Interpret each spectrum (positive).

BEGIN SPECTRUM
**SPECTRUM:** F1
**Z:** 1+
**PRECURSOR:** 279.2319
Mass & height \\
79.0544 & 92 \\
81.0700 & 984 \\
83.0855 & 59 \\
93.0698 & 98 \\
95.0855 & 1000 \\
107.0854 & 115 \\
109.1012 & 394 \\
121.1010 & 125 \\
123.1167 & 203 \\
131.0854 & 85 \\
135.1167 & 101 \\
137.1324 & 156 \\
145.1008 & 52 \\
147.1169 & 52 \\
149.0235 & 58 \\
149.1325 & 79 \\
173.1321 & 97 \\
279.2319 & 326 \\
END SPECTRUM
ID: [M+H]+ of FA 18:3, C18H30O2; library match, given at the level the spectrum supports. Class: fatty acid. It comes off at 427 s.
Peaks:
79.0544: C6H7+
81.0700: C6H9+
83.0855: C6H11+
93.0698: C7H9+
95.0855: C7H11+
107.0854: C8H11+
109.1012: C8H13+
121.1010: C9H13+
123.1167: C9H15+
131.0854: C10H11+
135.1167: C10H15+
137.1324: C10H17+
145.1008: C11H13+
147.1169: C11H15+
149.1325: C11H17+
279.2319: precursor

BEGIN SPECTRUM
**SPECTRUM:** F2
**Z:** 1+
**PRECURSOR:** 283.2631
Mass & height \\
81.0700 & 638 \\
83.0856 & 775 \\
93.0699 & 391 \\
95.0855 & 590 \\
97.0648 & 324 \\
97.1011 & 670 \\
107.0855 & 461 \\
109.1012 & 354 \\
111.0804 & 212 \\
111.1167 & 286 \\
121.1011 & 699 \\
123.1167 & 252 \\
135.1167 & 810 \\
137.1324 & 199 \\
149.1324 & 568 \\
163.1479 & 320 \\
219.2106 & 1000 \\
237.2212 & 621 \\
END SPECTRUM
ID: Level 3: C18H34O2 | [M+H]+ | FA 18:1 or isomer. Belongs to fatty acid. It comes off at 436 s.
Peaks:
81.0700: C6H9+
83.0856: C6H11+
93.0699: C7H9+
95.0855: C7H11+
97.0648: C6H9O+
97.1011: C7H13+
107.0855: C8H11+
109.1012: C8H13+
111.0804: C7H11O+
111.1167: C8H15+
121.1011: C9H13+
123.1167: C9H15+
135.1167: C10H15+
137.1324: C10H17+
149.1324: C11H17+
219.2106: C16H27+

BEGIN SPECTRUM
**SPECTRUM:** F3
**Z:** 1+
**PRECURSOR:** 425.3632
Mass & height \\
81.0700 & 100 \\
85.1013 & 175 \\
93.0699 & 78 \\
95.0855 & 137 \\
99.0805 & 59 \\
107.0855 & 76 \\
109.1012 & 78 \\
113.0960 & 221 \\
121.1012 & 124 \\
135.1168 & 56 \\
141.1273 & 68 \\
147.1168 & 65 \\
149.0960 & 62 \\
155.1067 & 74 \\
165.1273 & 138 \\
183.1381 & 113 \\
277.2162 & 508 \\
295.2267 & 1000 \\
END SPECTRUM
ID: Precursor ion composition C26H49O4+; no structure assigned. It comes off at 437 s.
Peaks:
81.0700: C6H9+
85.1013: C6H13+
93.0699: C7H9+
95.0855: C7H11+
99.0805: C6H11O+
107.0855: C8H11+
109.1012: C8H13+
113.0960: C7H13O+
121.1012: C9H13+
135.1168: C10H15+
141.1273: C9H17O+
147.1168: C11H15+
149.0960: C10H13O+
155.1067: C9H15O2+
165.1273: C11H17O+
183.1381: C11H19O2+
295.2267: C18H31O3+

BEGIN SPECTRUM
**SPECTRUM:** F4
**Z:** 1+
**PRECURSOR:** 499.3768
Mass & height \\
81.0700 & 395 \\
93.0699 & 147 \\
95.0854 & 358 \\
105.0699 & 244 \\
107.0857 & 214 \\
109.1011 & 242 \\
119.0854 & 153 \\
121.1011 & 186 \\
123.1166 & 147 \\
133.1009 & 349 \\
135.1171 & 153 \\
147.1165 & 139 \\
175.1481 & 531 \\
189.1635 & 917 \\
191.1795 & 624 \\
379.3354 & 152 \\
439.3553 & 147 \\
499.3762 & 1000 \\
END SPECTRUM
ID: Ion formula C32H51O4+; adduct and structure open. Class: Prenol lipids. (p = 1.00). It comes off at 452 s.
Peaks:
81.0700: C6H9+
93.0699: C7H9+
95.0854: C7H11+
105.0699: C8H9+
107.0857: C8H11+
109.1011: C8H13+
119.0854: C9H11+
121.1011: C9H13+
123.1166: C9H15+
133.1009: C10H13+
135.1171: C10H15+
147.1165: C11H15+
175.1481: C13H19+
189.1635: C14H21+
191.1795: C14H23+
379.3354: C28H43+
439.3553: C30H47O2+
499.3762: precursor

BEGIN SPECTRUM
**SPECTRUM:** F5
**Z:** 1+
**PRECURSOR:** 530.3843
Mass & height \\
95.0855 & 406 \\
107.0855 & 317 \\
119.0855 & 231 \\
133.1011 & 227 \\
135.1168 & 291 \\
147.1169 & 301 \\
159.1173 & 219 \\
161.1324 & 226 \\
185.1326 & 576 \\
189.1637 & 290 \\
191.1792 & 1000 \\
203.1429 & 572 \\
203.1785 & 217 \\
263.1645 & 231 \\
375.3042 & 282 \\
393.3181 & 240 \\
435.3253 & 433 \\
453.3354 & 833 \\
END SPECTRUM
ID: Ion C32H52NO5+, likely [M+NH4]+ of C32H48O5; structure open. (p = 0.98). It comes off at 456 s.
Peaks:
95.0855: C7H11+
107.0855: C8H11+
119.0855: C9H11+
133.1011: C10H13+
135.1168: C10H15+
147.1169: C11H15+
159.1173: C12H15+
161.1324: C12H17+
185.1326: C14H17+
189.1637: C14H21+
191.1792: C14H23+
203.1429: C14H19O+
203.1785: C15H23+
263.1645: C16H23O3+
435.3253: C30H43O2+
453.3354: C30H45O3+

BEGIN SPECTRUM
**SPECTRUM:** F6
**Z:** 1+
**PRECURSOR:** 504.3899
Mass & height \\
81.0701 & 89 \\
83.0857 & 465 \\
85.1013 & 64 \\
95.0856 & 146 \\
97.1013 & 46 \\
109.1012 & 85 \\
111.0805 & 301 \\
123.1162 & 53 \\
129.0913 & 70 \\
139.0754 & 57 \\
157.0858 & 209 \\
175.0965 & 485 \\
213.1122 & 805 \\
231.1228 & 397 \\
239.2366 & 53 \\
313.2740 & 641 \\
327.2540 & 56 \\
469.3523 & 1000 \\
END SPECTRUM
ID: Ion C27H54NO7+, likely [M+NH4]+ of C27H50O7; structure open. Class: Glycerolipids. (p = 0.98). It comes off at 456 s.
Peaks:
81.0701: C6H9+
83.0857: C6H11+
85.1013: C6H13+
95.0856: C7H11+
97.1013: C7H13+
109.1012: C8H13+
111.0805: C7H11O+
123.1162: C9H15+
129.0913: C7H13O2+
139.0754: C8H11O2+
157.0858: C8H13O3+
175.0965: C8H15O4+
213.1122: C11H17O4+
231.1228: C11H19O5+
239.2366: C16H31O+
313.2740: C19H37O3+
327.2540: C19H35O4+
469.3523: C27H49O6+

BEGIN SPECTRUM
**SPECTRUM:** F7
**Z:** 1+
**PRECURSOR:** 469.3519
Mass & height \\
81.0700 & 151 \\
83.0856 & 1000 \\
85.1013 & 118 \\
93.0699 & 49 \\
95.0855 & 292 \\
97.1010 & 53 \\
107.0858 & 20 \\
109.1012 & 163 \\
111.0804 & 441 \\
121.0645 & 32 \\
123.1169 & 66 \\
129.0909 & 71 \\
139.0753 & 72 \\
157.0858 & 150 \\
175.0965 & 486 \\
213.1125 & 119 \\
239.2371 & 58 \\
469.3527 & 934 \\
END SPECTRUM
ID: Best ion formula, uncertain: C27H49O6+. (p = 0.88). It comes off at 457 s.
Peaks:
81.0700: C6H9+
83.0856: C6H11+
85.1013: C6H13+
93.0699: C7H9+
95.0855: C7H11+
97.1010: C7H13+
109.1012: C8H13+
111.0804: C7H11O+
123.1169: C9H15+
129.0909: C7H13O2+
139.0753: C8H11O2+
157.0858: C8H13O3+
175.0965: C8H15O4+
213.1125: C11H17O4+
239.2371: C16H31O+
469.3527: precursor

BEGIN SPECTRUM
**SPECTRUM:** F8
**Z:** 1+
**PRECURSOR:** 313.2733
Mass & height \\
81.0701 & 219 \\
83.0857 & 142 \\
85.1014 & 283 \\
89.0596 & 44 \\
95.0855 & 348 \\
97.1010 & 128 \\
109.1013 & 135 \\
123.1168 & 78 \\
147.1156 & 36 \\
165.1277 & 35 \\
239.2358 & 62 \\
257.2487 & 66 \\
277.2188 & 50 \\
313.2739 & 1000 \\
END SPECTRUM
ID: Ion formula C19H37O3+; adduct and structure open. Class: Glycerolipids. (p = 1.00). It comes off at 461 s.
Peaks:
81.0701: C6H9+
83.0857: C6H11+
85.1014: C6H13+
95.0855: C7H11+
97.1010: C7H13+
109.1013: C8H13+
123.1168: C9H15+
165.1277: C11H17O+
313.2739: precursor

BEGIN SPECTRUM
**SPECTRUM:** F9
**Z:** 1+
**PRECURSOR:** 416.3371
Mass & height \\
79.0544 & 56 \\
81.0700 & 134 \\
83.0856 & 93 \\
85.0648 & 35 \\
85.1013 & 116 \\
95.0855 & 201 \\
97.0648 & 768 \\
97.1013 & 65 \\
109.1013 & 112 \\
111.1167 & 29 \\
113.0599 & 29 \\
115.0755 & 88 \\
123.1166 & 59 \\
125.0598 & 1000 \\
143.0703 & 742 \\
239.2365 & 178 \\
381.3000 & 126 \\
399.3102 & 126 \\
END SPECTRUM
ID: Ion formula C23H46NO5+; adduct and structure open. Class: Fatty Acyls. (p = 1.00). It comes off at 461 s.
Peaks:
79.0544: C6H7+
81.0700: C6H9+
83.0856: C6H11+
85.1013: C6H13+
95.0855: C7H11+
97.0648: C6H9O+
97.1013: C7H13+
109.1013: C8H13+
115.0755: C6H11O2+
123.1166: C9H15+
125.0598: C7H9O2+
143.0703: C7H11O3+
239.2365: C16H31O+
381.3000: C23H41O4+
399.3102: C23H43O5+

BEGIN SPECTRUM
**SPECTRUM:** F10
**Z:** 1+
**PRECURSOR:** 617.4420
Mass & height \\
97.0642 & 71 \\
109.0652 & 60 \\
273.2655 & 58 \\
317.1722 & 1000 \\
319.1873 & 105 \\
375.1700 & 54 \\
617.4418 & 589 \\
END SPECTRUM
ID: No annotation. It comes off at 463 s.

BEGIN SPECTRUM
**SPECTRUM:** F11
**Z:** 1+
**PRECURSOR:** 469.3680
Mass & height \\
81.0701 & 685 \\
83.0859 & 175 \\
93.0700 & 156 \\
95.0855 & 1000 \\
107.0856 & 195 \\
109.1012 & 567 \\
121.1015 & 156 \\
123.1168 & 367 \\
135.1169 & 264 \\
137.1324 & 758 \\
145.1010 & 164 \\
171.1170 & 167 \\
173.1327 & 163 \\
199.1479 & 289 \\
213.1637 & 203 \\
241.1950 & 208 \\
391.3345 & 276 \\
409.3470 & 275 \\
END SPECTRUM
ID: Ion formula C31H49O3+; adduct and structure open. (p = 1.00). It comes off at 464 s.
Peaks:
81.0701: C6H9+
83.0859: C6H11+
93.0700: C7H9+
95.0855: C7H11+
107.0856: C8H11+
109.1012: C8H13+
121.1015: C9H13+
123.1168: C9H15+
135.1169: C10H15+
137.1324: C10H17+
145.1010: C11H13+
171.1170: C13H15+
173.1327: C13H17+
199.1479: C15H19+
213.1637: C16H21+
241.1950: C18H25+
391.3345: C29H43+
409.3470: C29H45O+

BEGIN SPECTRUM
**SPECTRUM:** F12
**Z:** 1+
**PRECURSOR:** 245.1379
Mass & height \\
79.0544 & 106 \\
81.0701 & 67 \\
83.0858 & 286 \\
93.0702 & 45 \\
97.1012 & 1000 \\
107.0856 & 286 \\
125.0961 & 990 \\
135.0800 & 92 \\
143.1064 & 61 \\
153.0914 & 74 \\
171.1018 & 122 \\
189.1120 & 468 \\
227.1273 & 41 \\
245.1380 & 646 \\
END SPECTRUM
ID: Ion formula C12H21O5+; adduct and structure open. (p = 0.99). It comes off at 464 s.
Peaks:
79.0544: C6H7+
81.0701: C6H9+
83.0858: C6H11+
93.0702: C7H9+
97.1012: C7H13+
107.0856: C8H11+
125.0961: C8H13O+
135.0800: C9H11O+
143.1064: C8H15O2+
153.0914: C9H13O2+
171.1018: C9H15O3+
189.1120: C9H17O4+
227.1273: C12H19O4+
245.1380: precursor

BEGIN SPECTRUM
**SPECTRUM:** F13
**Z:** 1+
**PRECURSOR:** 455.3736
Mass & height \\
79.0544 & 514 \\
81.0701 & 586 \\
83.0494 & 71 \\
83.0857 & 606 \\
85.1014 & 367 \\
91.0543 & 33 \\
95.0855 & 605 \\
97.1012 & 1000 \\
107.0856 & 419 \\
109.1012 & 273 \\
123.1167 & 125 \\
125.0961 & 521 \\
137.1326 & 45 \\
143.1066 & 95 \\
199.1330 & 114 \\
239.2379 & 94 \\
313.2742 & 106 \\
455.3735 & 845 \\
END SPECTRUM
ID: Best ion formula, uncertain: C27H51O5+. This ion alone may not settle the call. (p = 0.88). It comes off at 468 s.
Peaks:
79.0544: C6H7+
81.0701: C6H9+
83.0494: C5H7O+
83.0857: C6H11+
85.1014: C6H13+
95.0855: C7H11+
97.1012: C7H13+
107.0856: C8H11+
109.1012: C8H13+
123.1167: C9H15+
125.0961: C8H13O+
137.1326: C10H17+
143.1066: C8H15O2+
199.1330: C11H19O3+
239.2379: C16H31O+
313.2742: C19H37O3+
455.3735: precursor

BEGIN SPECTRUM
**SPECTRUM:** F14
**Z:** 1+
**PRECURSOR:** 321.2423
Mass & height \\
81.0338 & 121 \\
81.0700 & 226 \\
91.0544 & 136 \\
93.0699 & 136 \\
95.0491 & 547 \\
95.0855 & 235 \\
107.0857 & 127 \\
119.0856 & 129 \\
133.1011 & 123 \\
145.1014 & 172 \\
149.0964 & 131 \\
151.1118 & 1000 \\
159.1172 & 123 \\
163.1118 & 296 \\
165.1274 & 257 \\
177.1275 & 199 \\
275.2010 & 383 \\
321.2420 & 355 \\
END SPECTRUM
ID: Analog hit: FA 18:3;O2 | [M+H-H2O]+ | delta +28.0313 | +C2H4. (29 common, 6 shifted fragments) That gives C20H33O3+. Treat the relationship as a lead only. It comes off at 472 s.
Peaks:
81.0338: C5H5O+
81.0700: C6H9+
91.0544: C7H7+
93.0699: C7H9+
95.0491: C6H7O+
95.0855: C7H11+
107.0857: C8H11+
119.0856: C9H11+
133.1011: C10H13+
145.1014: C11H13+
149.0964: C10H13O+
151.1118: C10H15O+
159.1172: C12H15+
163.1118: C11H15O+
165.1274: C11H17O+
177.1275: C12H17O+
275.2010: C18H27O2+
321.2420: precursor

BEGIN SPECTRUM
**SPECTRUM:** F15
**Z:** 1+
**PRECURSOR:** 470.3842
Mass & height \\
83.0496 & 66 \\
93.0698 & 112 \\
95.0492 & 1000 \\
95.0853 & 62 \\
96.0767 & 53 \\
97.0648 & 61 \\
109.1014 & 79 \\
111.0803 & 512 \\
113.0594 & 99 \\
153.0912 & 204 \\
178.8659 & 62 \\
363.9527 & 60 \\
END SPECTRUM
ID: Best ion formula, uncertain: C27H52NO5+. (p = 0.54). It comes off at 474 s.
Peaks:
83.0496: C5H7O+
93.0698: C7H9+
95.0492: C6H7O+
95.0853: C7H11+
97.0648: C6H9O+
109.1014: C8H13+
111.0803: C7H11O+
113.0594: C6H9O2+
153.0912: C9H13O2+

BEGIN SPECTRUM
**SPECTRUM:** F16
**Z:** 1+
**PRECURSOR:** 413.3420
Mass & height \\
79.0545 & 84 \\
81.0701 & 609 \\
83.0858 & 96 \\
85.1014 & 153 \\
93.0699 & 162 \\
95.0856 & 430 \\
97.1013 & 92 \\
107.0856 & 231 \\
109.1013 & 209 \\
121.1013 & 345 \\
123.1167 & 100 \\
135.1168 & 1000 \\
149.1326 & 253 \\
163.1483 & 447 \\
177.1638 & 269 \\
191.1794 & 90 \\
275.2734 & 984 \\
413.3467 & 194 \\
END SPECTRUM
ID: Ion formula C28H45O2+; adduct and structure open. (p = 0.96). It comes off at 476 s.
Peaks:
79.0545: C6H7+
81.0701: C6H9+
83.0858: C6H11+
85.1014: C6H13+
93.0699: C7H9+
95.0856: C7H11+
97.1013: C7H13+
107.0856: C8H11+
109.1013: C8H13+
121.1013: C9H13+
123.1167: C9H15+
135.1168: C10H15+
149.1326: C11H17+
163.1483: C12H19+
177.1638: C13H21+
191.1794: C14H23+
275.2734: C20H35+

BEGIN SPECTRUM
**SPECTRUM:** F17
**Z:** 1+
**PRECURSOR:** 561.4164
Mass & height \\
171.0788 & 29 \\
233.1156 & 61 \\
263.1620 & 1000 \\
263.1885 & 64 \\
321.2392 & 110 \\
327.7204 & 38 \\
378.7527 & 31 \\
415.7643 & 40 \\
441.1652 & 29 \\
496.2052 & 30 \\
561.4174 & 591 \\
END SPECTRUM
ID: Not annotated. It comes off at 476 s.

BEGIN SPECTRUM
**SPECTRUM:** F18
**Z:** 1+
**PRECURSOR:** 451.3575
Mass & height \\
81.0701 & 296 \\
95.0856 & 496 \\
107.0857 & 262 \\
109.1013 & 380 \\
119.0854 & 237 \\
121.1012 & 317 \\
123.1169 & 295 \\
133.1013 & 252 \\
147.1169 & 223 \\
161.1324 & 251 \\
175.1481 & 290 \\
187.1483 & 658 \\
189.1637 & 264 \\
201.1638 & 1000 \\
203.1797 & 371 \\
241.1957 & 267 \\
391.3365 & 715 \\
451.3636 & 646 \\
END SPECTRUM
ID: [M+H-H2O]+, C31H48O3, C12C(C(=C)C)CCC1(C(=O)OC)CCC1(C)C2CCC2C3(C)CCC(=O)C(C)(C)C3CCC21C, methyl betulonate [level 2]. Class: Lipids and lipid-like molecules > Prenol lipids. It comes off at 479 s.
Peaks:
81.0701: C6H9+
95.0856: C7H11+
107.0857: C8H11+
109.1013: C8H13+
119.0854: C9H11+
121.1012: C9H13+
123.1169: C9H15+
133.1013: C10H13+
147.1169: C11H15+
161.1324: C12H17+
175.1481: C13H19+
187.1483: C14H19+
189.1637: C14H21+
201.1638: C15H21+
203.1797: C15H23+
241.1957: C18H25+
391.3365: C29H43+

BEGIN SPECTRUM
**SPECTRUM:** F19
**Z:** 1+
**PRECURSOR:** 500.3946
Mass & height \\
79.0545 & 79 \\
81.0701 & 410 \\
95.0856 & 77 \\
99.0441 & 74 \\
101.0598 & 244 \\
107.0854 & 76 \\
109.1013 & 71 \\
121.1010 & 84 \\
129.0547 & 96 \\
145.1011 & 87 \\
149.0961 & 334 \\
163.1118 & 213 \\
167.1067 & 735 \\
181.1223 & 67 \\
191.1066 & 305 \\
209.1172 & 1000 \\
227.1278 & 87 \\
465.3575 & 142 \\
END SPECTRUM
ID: Ion formula C28H54NO6+; adduct and structure open. (p = 1.00). It comes off at 481 s.
Peaks:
79.0545: C6H7+
81.0701: C6H9+
95.0856: C7H11+
99.0441: C5H7O2+
101.0598: C5H9O2+
107.0854: C8H11+
109.1013: C8H13+
121.1010: C9H13+
129.0547: C6H9O3+
145.1011: C11H13+
149.0961: C10H13O+
163.1118: C11H15O+
167.1067: C10H15O2+
181.1223: C11H17O2+
191.1066: C12H15O2+
209.1172: C12H17O3+
227.1278: C12H19O4+
465.3575: C28H49O5+

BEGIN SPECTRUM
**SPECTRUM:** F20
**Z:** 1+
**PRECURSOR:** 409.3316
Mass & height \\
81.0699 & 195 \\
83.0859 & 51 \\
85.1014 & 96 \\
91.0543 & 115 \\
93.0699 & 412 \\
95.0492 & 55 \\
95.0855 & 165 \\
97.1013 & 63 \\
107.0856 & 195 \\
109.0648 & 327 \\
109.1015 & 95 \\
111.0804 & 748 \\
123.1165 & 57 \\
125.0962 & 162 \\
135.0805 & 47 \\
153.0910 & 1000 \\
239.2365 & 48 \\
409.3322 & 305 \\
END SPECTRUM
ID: Ion formula C25H45O4+; adduct and structure open. (p = 0.99). It comes off at 482 s.
Peaks:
81.0699: C6H9+
83.0859: C6H11+
85.1014: C6H13+
91.0543: C7H7+
93.0699: C7H9+
95.0492: C6H7O+
95.0855: C7H11+
97.1013: C7H13+
107.0856: C8H11+
109.0648: C7H9O+
109.1015: C8H13+
111.0804: C7H11O+
123.1165: C9H15+
125.0962: C8H13O+
135.0805: C9H11O+
153.0910: C9H13O2+
239.2365: C16H31O+
409.3322: precursor

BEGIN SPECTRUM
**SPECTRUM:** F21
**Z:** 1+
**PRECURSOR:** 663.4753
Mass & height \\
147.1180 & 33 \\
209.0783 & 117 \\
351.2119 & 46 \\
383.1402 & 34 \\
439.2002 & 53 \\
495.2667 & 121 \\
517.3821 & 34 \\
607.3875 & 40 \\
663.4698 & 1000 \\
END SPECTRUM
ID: No annotation. It comes off at 488 s.

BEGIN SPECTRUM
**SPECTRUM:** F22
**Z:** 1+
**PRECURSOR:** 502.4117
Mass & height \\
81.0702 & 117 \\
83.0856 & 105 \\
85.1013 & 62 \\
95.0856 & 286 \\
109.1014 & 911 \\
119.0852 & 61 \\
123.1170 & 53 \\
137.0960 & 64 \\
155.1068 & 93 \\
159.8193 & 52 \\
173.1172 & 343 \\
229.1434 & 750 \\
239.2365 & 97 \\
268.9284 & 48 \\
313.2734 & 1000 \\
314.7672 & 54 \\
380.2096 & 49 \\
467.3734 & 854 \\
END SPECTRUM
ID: Best ion formula, uncertain: C28H56NO6+. It comes off at 489 s.
Peaks:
81.0702: C6H9+
83.0856: C6H11+
85.1013: C6H13+
95.0856: C7H11+
109.1014: C8H13+
119.0852: C9H11+
123.1170: C9H15+
137.0960: C9H13O+
155.1068: C9H15O2+
173.1172: C9H17O3+
229.1434: C12H21O4+
239.2365: C16H31O+
313.2734: C19H37O3+
467.3734: C28H51O5+

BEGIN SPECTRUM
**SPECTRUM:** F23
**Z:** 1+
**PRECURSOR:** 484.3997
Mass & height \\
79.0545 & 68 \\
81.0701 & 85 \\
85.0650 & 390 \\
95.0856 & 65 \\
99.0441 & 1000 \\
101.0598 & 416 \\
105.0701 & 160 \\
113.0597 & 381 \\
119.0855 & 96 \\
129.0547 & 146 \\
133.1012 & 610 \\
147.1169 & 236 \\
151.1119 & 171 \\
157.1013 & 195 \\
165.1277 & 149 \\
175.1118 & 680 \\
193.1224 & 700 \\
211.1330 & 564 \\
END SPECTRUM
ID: Ion formula C28H54NO5+; adduct and structure open. (p = 0.96). It comes off at 496 s.
Peaks:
79.0545: C6H7+
81.0701: C6H9+
85.0650: C5H9O+
95.0856: C7H11+
99.0441: C5H7O2+
101.0598: C5H9O2+
105.0701: C8H9+
113.0597: C6H9O2+
119.0855: C9H11+
129.0547: C6H9O3+
133.1012: C10H13+
147.1169: C11H15+
151.1119: C10H15O+
157.1013: C12H13+
165.1277: C11H17O+
175.1118: C12H15O+
193.1224: C12H17O2+
211.1330: C12H19O3+

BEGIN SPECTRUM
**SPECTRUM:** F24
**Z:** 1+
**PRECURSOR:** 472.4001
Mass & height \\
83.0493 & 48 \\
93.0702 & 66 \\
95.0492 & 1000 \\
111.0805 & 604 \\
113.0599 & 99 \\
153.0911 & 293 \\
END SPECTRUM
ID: Precursor ion composition C27H54NO5+; no structure assigned. It comes off at 496 s.
Peaks:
83.0493: C5H7O+
93.0702: C7H9+
95.0492: C6H7O+
111.0805: C7H11O+
113.0599: C6H9O2+
153.0911: C9H13O2+

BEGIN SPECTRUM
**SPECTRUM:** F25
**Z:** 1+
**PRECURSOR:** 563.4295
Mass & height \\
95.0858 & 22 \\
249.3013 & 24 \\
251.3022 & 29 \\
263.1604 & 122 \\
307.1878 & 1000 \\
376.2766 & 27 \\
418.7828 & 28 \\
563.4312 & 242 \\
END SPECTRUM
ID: Not annotated. It comes off at 498 s.

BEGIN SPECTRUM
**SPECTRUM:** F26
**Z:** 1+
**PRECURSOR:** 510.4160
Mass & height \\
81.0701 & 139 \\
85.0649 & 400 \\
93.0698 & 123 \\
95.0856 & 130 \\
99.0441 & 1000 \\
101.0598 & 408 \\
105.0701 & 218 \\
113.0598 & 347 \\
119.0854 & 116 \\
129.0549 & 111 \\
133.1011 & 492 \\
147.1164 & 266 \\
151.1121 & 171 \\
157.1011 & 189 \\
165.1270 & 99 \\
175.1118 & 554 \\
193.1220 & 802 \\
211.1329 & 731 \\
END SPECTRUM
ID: Ion formula C30H56NO5+; adduct and structure open. (p = 0.98). It comes off at 499 s.
Peaks:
81.0701: C6H9+
85.0649: C5H9O+
93.0698: C7H9+
95.0856: C7H11+
99.0441: C5H7O2+
101.0598: C5H9O2+
105.0701: C8H9+
113.0598: C6H9O2+
119.0854: C9H11+
129.0549: C6H9O3+
133.1011: C10H13+
147.1164: C11H15+
151.1121: C10H15O+
157.1011: C12H13+
165.1270: C11H17O+
175.1118: C12H15O+
193.1220: C12H17O2+
211.1329: C12H19O3+

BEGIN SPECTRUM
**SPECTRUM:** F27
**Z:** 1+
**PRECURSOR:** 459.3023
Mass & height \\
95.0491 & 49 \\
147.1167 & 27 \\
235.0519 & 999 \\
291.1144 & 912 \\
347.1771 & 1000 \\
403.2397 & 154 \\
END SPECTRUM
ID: Ion C28H44O3P+, likely [M+H]+ of C28H43O3P; structure open. Class: Benzene and substituted derivatives. (p = 0.90). It comes off at 502 s.
Ranked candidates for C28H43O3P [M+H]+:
bis(2,4-ditert-butylphenyl) hydrogen phosphite, CC(C)(C)c1ccc(OP(O)Oc2ccc(C(C)(C)C)cc2C(C)(C)C)c(C(C)(C)C)c1 (49%)
bis(3,5-ditert-butylphenyl) hydrogen phosphite, CC(C)(C)c1cc(OP(O)Oc2cc(C(C)(C)C)cc(C(C)(C)C)c2)cc(C(C)(C)C)c1 (3%)
bis(3,4-ditert-butylphenyl) hydrogen phosphite, CC(C)(C)c1ccc(OP(O)Oc2ccc(C(C)(C)C)c(C(C)(C)C)c2)cc1C(C)(C)C (3%)
not listed (45%)
Peaks:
235.0519: C12H12O3P+
291.1144: C16H20O3P+
347.1771: C20H28O3P+
403.2397: C24H36O3P+

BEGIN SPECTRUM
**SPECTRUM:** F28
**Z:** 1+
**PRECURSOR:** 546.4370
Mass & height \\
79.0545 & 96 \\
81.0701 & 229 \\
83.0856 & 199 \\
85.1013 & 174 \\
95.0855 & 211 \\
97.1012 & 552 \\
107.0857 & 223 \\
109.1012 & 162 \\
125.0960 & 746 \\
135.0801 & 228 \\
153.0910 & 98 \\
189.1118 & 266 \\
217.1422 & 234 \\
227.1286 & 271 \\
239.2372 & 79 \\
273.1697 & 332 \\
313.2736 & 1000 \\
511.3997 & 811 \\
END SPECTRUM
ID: Ion C30H60NO7+, likely [M+NH4]+ of C30H56O7; structure open. Class: Glycerolipids. (p = 1.00). It comes off at 506 s.
Ranked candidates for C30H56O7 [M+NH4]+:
CCCCCCCCCCCCCCCC(=O)OCC(CO)OC(=O)CCCCCCCC(=O)OCC (in silico) (6%)
CCCCCCCCCCCCCCCC(=O)OC(CO)COC(=O)CCCCCCCC(=O)OCC (in silico) (6%)
CCCCCCCCCCCCCCCC(=O)OCC(O)COC(=O)CCCCCCCC(=O)OCC (in silico) (4%)
not listed (84%)
Peaks:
79.0545: C6H7+
81.0701: C6H9+
83.0856: C6H11+
85.1013: C6H13+
95.0855: C7H11+
97.1012: C7H13+
107.0857: C8H11+
109.1012: C8H13+
125.0960: C8H13O+
135.0801: C9H11O+
153.0910: C9H13O2+
189.1118: C9H17O4+
227.1286: C12H19O4+
239.2372: C16H31O+
273.1697: C14H25O5+
313.2736: C19H37O3+
511.3997: C30H55O6+

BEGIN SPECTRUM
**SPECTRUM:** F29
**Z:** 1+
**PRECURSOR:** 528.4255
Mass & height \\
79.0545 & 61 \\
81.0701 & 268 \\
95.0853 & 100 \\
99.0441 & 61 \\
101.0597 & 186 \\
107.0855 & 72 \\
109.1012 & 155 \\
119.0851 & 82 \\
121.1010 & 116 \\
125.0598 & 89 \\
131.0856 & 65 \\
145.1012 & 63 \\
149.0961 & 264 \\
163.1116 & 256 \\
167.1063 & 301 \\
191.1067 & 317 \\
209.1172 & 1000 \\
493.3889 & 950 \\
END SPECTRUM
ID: Ion formula C30H58NO6+; adduct and structure open. (p = 0.98). It comes off at 508 s.
Peaks:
79.0545: C6H7+
81.0701: C6H9+
95.0853: C7H11+
99.0441: C5H7O2+
101.0597: C5H9O2+
107.0855: C8H11+
109.1012: C8H13+
119.0851: C9H11+
121.1010: C9H13+
125.0598: C7H9O2+
131.0856: C10H11+
145.1012: C11H13+
149.0961: C10H13O+
163.1116: C11H15O+
167.1063: C10H15O2+
191.1067: C12H15O2+
209.1172: C12H17O3+
493.3889: C30H53O5+

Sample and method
Species named by the depositors: Homo sapiens
MS platform: Q Exactive
Preparation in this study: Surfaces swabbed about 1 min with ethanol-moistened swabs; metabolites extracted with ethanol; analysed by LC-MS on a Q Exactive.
Extract: ethanol
Material: surface swab
Setting: house
Data set: Homechem LCMS data
